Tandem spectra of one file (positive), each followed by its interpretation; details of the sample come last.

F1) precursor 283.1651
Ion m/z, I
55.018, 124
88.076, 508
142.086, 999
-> Tentative composition C14H23N2O4+. RT = 175 s.
Peak formulas, by exact mass: 55.018 C3H3O+; 88.076 C4H10NO+; 142.086 C7H12NO2+

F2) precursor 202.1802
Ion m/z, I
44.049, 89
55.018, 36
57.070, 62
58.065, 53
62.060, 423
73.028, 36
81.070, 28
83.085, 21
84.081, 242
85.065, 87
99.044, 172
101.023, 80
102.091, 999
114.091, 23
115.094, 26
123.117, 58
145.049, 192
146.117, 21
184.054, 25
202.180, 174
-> Level 3: C11H23NO2 | [M+H]+ | 4-Hydroxy-1-(2-hydroxyethyl)-2,2,6,6-tetramethylpiperidine or isomer | CC1(C)CC(O)CC(C)(C)N1CCO. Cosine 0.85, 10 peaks. RT = 320 s.
Peak formulas, by exact mass: 44.049 C2H6N+; 57.070 C4H9+; 58.065 C3H8N+; 62.060 C2H8NO+; 81.070 C6H9+; 83.085 C6H11+; 84.081 C5H10N+; 85.065 C5H9O+; 102.091 C5H12NO+; 123.117 C9H15+ (loss of C2H9NO2); 202.180 C11H24NO2+ precursor

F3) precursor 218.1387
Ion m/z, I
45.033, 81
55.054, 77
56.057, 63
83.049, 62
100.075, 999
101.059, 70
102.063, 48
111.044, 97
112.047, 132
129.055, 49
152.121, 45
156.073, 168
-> Ion formula C10H20NO4+; adduct and structure open. RT = 96 s.
Peak formulas, by exact mass: 45.033 C2H5O+; 55.054 C4H7+; 83.049 C5H7O+; 100.075 C5H10NO+; 101.059 C5H9O2+; 111.044 C6H7O2+; 129.055 C6H9O3+ (loss of C4H11NO)

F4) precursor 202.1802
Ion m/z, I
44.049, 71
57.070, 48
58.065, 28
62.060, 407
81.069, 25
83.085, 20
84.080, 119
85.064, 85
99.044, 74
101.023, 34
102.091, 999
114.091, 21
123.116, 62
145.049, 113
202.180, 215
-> 4-Hydroxy-1-(2-hydroxyethyl)-2,2,6,6-tetramethylpiperidine, C11H23NO2, [M+H]+, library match (level 2). SMILES CC1(C)CC(O)CC(C)(C)N1CCO. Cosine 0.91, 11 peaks. RT = 359 s.
Peak formulas, by exact mass: 44.049 C2H6N+; 57.070 C4H9+; 58.065 C3H8N+; 62.060 C2H8NO+; 81.069 C6H9+; 83.085 C6H11+; 84.080 C5H10N+ tetrahydropyridinium (piperidine type); 85.064 C5H9O+; 102.091 C5H12NO+; 123.116 C9H15+ (loss of C2H9NO2); 202.180 C11H24NO2+ precursor

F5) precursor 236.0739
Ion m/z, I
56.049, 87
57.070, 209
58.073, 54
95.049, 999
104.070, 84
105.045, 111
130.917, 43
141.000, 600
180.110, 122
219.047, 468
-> [M+NH4]+ of C12H10O2S: Diphenylsulfone, O=S(=O)(c1ccccc1)c1ccccc1, or an isomer much like it. RT = 159 s.
Peak formulas, by exact mass: 57.070 C4H9+; 95.049 C6H7O+; 141.000 C6H5O2S+ (loss of C6H9N); 219.047 C12H11O2S+ (loss of NH3)
Chance of each structure for C12H10O2S [M+NH4]+: Diphenylsulfone, O=S(=O)(c1ccccc1)c1ccccc1: 0.48; other: 0.52

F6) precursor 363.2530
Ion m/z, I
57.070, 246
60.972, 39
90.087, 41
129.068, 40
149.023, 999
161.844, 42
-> C22H35O4+; most likely C22H34O4 as [M+H]+. No structure assigned. Class: Benzene and substituted derivatives. RT = 184 s.
Peak formulas, by exact mass: 57.070 C4H9+; 149.023 C8H5O3+
Chance of each structure for C22H34O4 [M+H]+: Diheptyl phthalate, CCCCCCCOC(=O)c1ccccc1C(=O)OCCCCCCC: 0.30; Diisoheptyl phthalate, CC(C)CCCCOC(=O)c1ccccc1C(=O)OCCCCC(C)C: 0.13; 2-tetradecoxycarbonylbenzoic acid, CCCCCCCCCCCCCCOC(=O)c1ccccc1C(=O)O: 0.04; Hexyl octyl phthalate, CCCCCCCCOC(=O)c1ccccc1C(=O)OCCCCCC: 0.03; 2-(12-methyltridecoxycarbonyl)benzoic acid, CC(C)CCCCCCCCCCCOC(=O)c1ccccc1C(=O)O: 0.03; other: 0.47

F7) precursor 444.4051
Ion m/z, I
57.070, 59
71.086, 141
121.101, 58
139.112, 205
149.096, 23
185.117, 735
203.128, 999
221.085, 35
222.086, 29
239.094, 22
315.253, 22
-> C26H54NO4+; most likely C26H50O4 as [M+NH4]+. No structure assigned. Class: Fatty Acyls. RT = 144 s.
Peak formulas, by exact mass: 57.070 C4H9+; 71.086 C5H11+; 121.101 C9H13+; 139.112 C9H15O+; 185.117 C10H17O3+; 203.128 C10H19O4+
Chance of each structure for C26H50O4 [M+NH4]+: bis (2ethylhexyl) sebacate, CCCCC(CC)COC(=O)CCCCCCCCC(=O)OCC(CC)CCCC: 0.22; Dioctyl sebacate, CCCCCCCCOC(=O)CCCCCCCCC(=O)OCCCCCCCC: 0.08; other: 0.70

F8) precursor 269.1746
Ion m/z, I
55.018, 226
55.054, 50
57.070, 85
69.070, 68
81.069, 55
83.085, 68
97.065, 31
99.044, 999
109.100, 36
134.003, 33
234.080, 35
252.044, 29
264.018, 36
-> Ion formula C15H25O4+; adduct and structure open. RT = 130 s.
Peak formulas, by exact mass: 55.018 C3H3O+; 55.054 C4H7+; 57.070 C4H9+; 69.070 C5H9+; 81.069 C6H9+; 83.085 C6H11+; 99.044 C5H7O2+

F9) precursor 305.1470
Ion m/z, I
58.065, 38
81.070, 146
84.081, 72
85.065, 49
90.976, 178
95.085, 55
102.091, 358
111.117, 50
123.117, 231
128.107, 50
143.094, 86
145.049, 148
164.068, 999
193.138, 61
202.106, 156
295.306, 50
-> Ion formula C14H22N2NaO4+; adduct and structure open. RT = 298 s.
Peak formulas, by exact mass: 81.070 C6H9+; 84.081 C5H10N+; 85.065 C5H9O+; 95.085 C7H11+; 102.091 C5H12NO+; 111.117 C8H15+; 123.117 C9H15+; 128.107 C7H14NO+; 145.049 C6H9O4+; 164.068 C7H11NNaO2+; 202.106 C9H16NO4+

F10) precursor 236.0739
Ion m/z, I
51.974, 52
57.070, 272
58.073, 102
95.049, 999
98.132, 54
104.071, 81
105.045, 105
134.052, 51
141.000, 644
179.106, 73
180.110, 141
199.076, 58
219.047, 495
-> [M+NH4]+ of C12H10O2S: Diphenylsulfone, O=S(=O)(c1ccccc1)c1ccccc1, or an isomer much like it. RT = 122 s.
Peak formulas, by exact mass: 57.070 C4H9+; 95.049 C6H7O+; 141.000 C6H5O2S+ (loss of C6H9N); 219.047 C12H11O2S+ (loss of NH3)
Chance of each structure for C12H10O2S [M+NH4]+: Diphenylsulfone, O=S(=O)(c1ccccc1)c1ccccc1: 0.47; other: 0.53

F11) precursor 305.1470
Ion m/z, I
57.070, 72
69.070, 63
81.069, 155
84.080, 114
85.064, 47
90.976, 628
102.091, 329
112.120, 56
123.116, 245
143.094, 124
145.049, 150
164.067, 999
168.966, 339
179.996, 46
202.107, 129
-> Ion formula C14H22N2NaO4+; adduct and structure open. RT = 354 s.
Peak formulas, by exact mass: 57.070 C4H9+; 69.070 C5H9+; 81.069 C6H9+; 84.080 C5H10N+; 85.064 C5H9O+; 102.091 C5H12NO+; 123.116 C9H15+; 145.049 C6H9O4+; 164.067 C7H11NNaO2+; 202.107 C9H16NO4+

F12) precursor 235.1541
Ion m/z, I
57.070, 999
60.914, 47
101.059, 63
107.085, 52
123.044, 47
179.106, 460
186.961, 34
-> C11H23O5+; most likely C11H22O5 as [M+H]+. No structure assigned. RT = 202 s.
Peak formulas, by exact mass: 57.070 C4H9+; 101.059 C5H9O2+; 107.085 C8H11+; 123.044 C7H7O2+

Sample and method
Species: Homo sapiens
MS platform: Orbitrap Eclipse
Study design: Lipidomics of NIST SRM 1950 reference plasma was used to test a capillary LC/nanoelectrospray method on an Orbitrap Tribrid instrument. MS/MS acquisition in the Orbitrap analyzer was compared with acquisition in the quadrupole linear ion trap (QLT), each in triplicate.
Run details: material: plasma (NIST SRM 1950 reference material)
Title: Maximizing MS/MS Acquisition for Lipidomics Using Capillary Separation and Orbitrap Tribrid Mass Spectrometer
